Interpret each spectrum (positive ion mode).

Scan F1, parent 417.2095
mz 65.0775 intens 22
mz 81.0704 intens 35
mz 89.0601 intens 27
mz 123.0806 intens 26
mz 133.0858 intens 25
mz 266.9021 intens 23
mz 273.1670 intens 348 "C12H26NaO5+"
mz 276.1649 intens 27
mz 345.1891 intens 883 "C15H30NaO7+ (loss of C3H4O2)"
mz 346.1963 intens 43
mz 349.0543 intens 26
mz 417.2105 intens 999 "C18H34NaO9+ (precursor)"
ID: Ion C18H34NaO9+, likely [M+Na]+ of C18H34O9; structure open. Class: Carboxylic acids and derivatives. It comes off at 175 s.
Ranked candidates for C18H34O9 [M+Na]+: O=C(O)CCOCCCOCCCOCCCOCCCOCCC(=O)O (in silico), p=15%; C=CCOCCOCCOCCOCCOCCOCCOCCC(=O)O, p=8%; none of these, p=77%

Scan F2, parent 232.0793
mz 169.0888 intens 132 "C12H11N+•"
mz 190.0974 intens 31
mz 200.0537 intens 68 "C12H10NS+ (loss of CH4O)"
mz 215.0765 intens 999 "C13H13NS+•"
mz 215.0975 intens 33
mz 216.0802 intens 76
mz 217.0561 intens 278 "C12H11NOS+•"
mz 232.0793 intens 537 "C13H14NOS+ (precursor)"
ID: Best ion formula, uncertain: C13H14NOS+. It comes off at 174 s.

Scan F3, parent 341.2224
mz 73.0651 intens 77 "C4H9O+"
mz 131.1070 intens 12
mz 164.0707 intens 12
mz 176.1072 intens 147 "C11H14NO+"
mz 297.1595 intens 502 "C18H21N2O2+ (loss of C3H8)"
mz 298.1624 intens 51
mz 312.1828 intens 290 "C19H24N2O2+•"
mz 313.1873 intens 47
mz 341.2229 intens 999 "C21H29N2O2+ (precursor)"
ID: Ion C21H29N2O2+, likely [M+H]+ of C21H28N2O2; structure open. Class: Benzene and substituted derivatives. It comes off at 175 s.
Ranked candidates for C21H28N2O2 [M+H]+: CCN(CC)c1ccc(C(=O)c2ccc(N(CC)CC)cc2O)cc1 (in silico), p=15%; CCN(CC)c1ccc(C2CC(=O)NC3=C2C(=O)CC(C)(C)C3)cc1, p=4%; none of these, p=81%

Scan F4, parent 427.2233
mz 59.0496 intens 23 "C3H7O+"
mz 73.0289 intens 17 "C3H5O2+"
mz 79.0544 intens 13 "C6H7+"
mz 81.0701 intens 22 "C6H9+"
mz 87.0443 intens 24 "C4H7O2+"
mz 89.0598 intens 58
mz 93.0702 intens 22 "C7H9+"
mz 105.0699 intens 16 "C8H9+"
mz 119.0858 intens 16 "C9H11+"
mz 123.1163 intens 21 "C9H15+"
mz 124.1109 intens 12
mz 145.1021 intens 19 "C11H13+"
mz 169.1008 intens 21 "C13H13+"
mz 181.1012 intens 73 "C14H13+"
mz 193.1018 intens 15 "C15H13+"
mz 195.1178 intens 54 "C15H15+"
mz 205.1015 intens 15 "C16H13+"
mz 207.1167 intens 21 "C16H15+"
mz 221.1324 intens 17 "C17H17+"
mz 227.1071 intens 23 "C15H15O2+"
mz 235.1473 intens 139
mz 237.1639 intens 79 "C18H21+"
mz 246.1864 intens 17 "C16H24NO+"
mz 267.1377 intens 14 "C18H19O2+"
mz 281.1529 intens 108 "C19H21O2+"
mz 283.1690 intens 49 "C19H23O2+"
mz 287.1391 intens 120 "C16H19N2O3+"
mz 310.1028 intens 13
mz 324.1951 intens 76 "C21H26NO2+"
mz 368.1860 intens 54 "C22H26NO4+ (loss of C2H5NO)"
mz 381.2205 intens 24
mz 383.2325 intens 193 "C23H31N2O3+ (loss of CO2)"
mz 401.0276 intens 15
mz 409.2118 intens 77 "C24H29N2O4+ (loss of H2O)"
mz 410.1982 intens 89 "C24H28NO5+ (loss of NH3)"
mz 427.2234 intens 999 "C24H31N2O5+ (precursor)"
ID: Ion formula C24H31N2O5+; adduct and structure open. It comes off at 185 s.

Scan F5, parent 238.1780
mz 83.0491 intens 14 "C5H7O+"
mz 87.0442 intens 51 "C4H7O2+"
mz 89.0598 intens 119
mz 107.0856 intens 24 "C8H11+"
mz 109.1021 intens 11 "C8H13+"
mz 123.0807 intens 24 "C8H11O+"
mz 133.0859 intens 65
mz 136.0756 intens 16
mz 159.1173 intens 15
mz 163.0748 intens 14
mz 181.0858 intens 19
mz 197.1651 intens 18
mz 238.1782 intens 999 "C12H25NNaO2+ (precursor)"
ID: Ion formula C12H25NNaO2+; adduct and structure open. This ion alone may not settle the call. It comes off at 171 s.

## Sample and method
Source given for the study: environmental samples
Acquired on: Q Exactive
Preparation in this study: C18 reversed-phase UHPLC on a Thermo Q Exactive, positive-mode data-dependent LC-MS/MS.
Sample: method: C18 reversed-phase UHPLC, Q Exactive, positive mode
Title: EMP 500 Metabolomics
